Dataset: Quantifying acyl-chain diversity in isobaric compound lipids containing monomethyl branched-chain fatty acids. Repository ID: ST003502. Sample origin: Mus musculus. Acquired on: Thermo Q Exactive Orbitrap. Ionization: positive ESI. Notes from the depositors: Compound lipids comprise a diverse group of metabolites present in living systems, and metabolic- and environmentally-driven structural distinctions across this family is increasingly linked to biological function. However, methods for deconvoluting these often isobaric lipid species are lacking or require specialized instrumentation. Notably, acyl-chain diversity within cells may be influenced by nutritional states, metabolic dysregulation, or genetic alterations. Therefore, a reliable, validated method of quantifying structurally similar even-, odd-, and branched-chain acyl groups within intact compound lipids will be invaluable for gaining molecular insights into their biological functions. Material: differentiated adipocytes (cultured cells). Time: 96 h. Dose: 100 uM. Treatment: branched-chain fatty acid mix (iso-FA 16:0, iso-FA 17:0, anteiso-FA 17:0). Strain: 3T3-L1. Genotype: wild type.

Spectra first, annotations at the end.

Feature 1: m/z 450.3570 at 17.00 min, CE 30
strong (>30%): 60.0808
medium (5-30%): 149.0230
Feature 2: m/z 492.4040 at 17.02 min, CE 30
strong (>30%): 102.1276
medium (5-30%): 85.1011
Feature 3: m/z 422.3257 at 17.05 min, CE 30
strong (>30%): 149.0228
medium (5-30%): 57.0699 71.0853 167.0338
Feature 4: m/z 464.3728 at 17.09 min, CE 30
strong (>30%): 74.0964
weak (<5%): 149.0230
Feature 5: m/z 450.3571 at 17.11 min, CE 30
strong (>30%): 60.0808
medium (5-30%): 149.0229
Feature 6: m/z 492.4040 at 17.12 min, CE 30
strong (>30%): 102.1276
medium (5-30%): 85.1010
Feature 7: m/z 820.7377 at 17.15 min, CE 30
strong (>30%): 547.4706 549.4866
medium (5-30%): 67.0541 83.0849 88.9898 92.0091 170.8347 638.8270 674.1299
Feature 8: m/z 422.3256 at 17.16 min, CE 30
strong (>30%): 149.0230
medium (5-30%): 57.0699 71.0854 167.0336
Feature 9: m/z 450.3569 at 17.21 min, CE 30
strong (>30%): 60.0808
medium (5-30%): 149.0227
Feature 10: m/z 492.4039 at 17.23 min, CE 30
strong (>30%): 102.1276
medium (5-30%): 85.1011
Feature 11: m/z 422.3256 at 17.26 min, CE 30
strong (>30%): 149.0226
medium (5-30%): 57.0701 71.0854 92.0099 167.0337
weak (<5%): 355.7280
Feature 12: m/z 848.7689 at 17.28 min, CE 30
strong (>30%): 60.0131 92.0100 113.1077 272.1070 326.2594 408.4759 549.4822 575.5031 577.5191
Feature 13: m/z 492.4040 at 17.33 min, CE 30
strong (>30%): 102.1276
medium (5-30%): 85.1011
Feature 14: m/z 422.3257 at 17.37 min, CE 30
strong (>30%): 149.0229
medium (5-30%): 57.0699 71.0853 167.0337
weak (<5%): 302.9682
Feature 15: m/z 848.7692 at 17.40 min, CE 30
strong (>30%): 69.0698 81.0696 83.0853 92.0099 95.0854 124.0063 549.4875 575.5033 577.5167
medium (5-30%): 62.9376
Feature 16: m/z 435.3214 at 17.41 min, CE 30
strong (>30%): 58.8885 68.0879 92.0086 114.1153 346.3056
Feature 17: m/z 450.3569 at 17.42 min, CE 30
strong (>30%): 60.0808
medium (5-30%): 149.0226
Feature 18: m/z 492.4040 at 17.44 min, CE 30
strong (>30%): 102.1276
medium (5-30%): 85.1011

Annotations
1 (450.3570): Ion formula probably C27H48NO4+.
Assigned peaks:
  60.0808 C3H10N+
  149.0230 C8H5O3+
2 (492.4040): Ion formula probably C30H54NO4+.
Assigned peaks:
  85.1011 C6H13+
3 (422.3257): C25H44NO4+; most likely C25H40O4 as [M+NH4]+. No structure assigned. Likely class: Benzene and substituted derivatives.
Assigned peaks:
  57.0699 C4H9+
  71.0853 C5H11+
  149.0228 C8H5O3+
  167.0338 C8H7O4+
4 (464.3728): Ion formula probably C28H50NO4+.
Assigned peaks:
  74.0964 C4H12N+
  149.0230 C8H5O3+
5 (450.3571): The ion is C27H48NO4+.
Assigned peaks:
  60.0808 C3H10N+
  149.0229 C8H5O3+
6 (492.4040): Ion formula probably C30H54NO4+.
Assigned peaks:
  85.1010 C6H13+
7 (820.7377): Lipid: TG 48:2 (C51H94O6, [M+NH4]+).
Assigned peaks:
  67.0541 C5H7+
  83.0849 C6H11+
  547.4706 C35H63O4+
  549.4866 C35H65O4+
8 (422.3256): C25H44NO4+; most likely C25H40O4 as [M+NH4]+. No structure assigned. Likely class: Benzene and substituted derivatives.
Assigned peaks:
  57.0699 C4H9+
  71.0854 C5H11+
  149.0230 C8H5O3+
  167.0336 C8H7O4+
9 (450.3569): The ion is C27H48NO4+.
Assigned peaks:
  60.0808 C3H10N+
  149.0227 C8H5O3+
10 (492.4039): Ion formula probably C30H54NO4+.
Assigned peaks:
  85.1011 C6H13+
11 (422.3256): C25H44NO4+; most likely C25H40O4 as [M+NH4]+. No structure assigned.
Assigned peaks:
  57.0701 C4H9+
  71.0854 C5H11+
  149.0226 C8H5O3+
  167.0337 C8H7O4+
12 (848.7689): C53H102NO6+; most likely C53H98O6 as [M+NH4]+. No structure assigned. Likely class: Glycerolipids.
Assigned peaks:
  326.2594 C23H34O+•
  575.5031 C37H67O4+
  577.5191 C37H69O4+
13 (492.4040): Ion formula probably C30H54NO4+.
Assigned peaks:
  85.1011 C6H13+
14 (422.3257): C25H44NO4+; most likely C25H40O4 as [M+NH4]+. No structure assigned. Likely class: Benzene and substituted derivatives.
Assigned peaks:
  57.0699 C4H9+
  71.0853 C5H11+
  149.0229 C8H5O3+
  167.0337 C8H7O4+
15 (848.7692): Lipid: TG 50:2 (C53H98O6, [M+NH4]+).
Assigned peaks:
  69.0698 C5H9+
  81.0696 C6H9+
  83.0853 C6H11+
  95.0854 C7H11+
  549.4875 C35H65O4+
  575.5033 C37H67O4+
  577.5167 C37H69O4+
16 (435.3214): Unassigned.
17 (450.3569): The ion is C27H48NO4+.
Assigned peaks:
  60.0808 C3H10N+
  149.0226 C8H5O3+
18 (492.4040): Ion formula probably C30H54NO4+.
Assigned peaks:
  85.1011 C6H13+
